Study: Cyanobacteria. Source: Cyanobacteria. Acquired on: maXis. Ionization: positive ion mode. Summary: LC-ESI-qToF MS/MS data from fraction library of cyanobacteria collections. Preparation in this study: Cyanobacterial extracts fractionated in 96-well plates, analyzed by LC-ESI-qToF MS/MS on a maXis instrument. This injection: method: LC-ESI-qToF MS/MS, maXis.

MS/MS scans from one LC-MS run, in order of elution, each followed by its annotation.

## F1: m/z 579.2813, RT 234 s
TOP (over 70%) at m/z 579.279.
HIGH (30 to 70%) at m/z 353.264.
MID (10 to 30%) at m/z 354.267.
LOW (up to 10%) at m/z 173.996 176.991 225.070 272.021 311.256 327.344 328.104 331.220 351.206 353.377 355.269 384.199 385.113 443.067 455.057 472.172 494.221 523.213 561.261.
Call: Ion C25H48NaO11S+, likely [M+Na]+ of C25H48O11S; structure open. Likely class: Glycerolipids. Another ion of the same compound would help confirm this.

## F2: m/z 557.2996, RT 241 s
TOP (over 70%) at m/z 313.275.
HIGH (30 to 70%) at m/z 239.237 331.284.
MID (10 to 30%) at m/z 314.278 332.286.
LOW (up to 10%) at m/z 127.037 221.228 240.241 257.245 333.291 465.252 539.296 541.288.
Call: Ion C25H49O11S+, likely [M+H]+ of C25H48O11S; structure open. Likely class: Glycerolipids.

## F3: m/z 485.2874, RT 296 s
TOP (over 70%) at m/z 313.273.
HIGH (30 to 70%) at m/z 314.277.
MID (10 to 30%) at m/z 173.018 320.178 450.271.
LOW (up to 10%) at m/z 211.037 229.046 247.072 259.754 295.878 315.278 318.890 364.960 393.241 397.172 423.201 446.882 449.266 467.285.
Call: [M+H]+ of LPG 16:0, C22H45O9P.

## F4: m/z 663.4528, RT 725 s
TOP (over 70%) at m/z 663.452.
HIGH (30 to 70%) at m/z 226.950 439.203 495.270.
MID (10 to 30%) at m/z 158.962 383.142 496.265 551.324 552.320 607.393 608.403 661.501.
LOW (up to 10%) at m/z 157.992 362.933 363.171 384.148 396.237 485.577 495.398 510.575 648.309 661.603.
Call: Fragments: 495.270 C30H40O4P+, 439.203 C26H32O4P+. Composition C42H64O4P+; not identified further.
Structure candidates for C42H63O4P [M+H]+, most likely first: Tris(2,4-di-tert-butylphenyl)phosphate, CC(C)(C)c1ccc(OP(=O)(Oc2ccc(C(C)(C)C)cc2C(C)(C)C)Oc2ccc(C(C)(C)C)cc2C(C)(C)C)c(C(C)(C)C)c1, p=22%; tris(2,5-ditert-butylphenyl) phosphate, CC(C)(C)c1ccc(C(C)(C)C)c(OP(=O)(Oc2cc(C(C)(C)C)ccc2C(C)(C)C)Oc2cc(C(C)(C)C)ccc2C(C)(C)C)c1, p=4%; tris(2,6-ditert-butylphenyl) phosphate, CC(C)(C)c1cccc(C(C)(C)C)c1OP(=O)(Oc1c(C(C)(C)C)cccc1C(C)(C)C)Oc1c(C(C)(C)C)cccc1C(C)(C)C, p=3%; none of these, p=71%
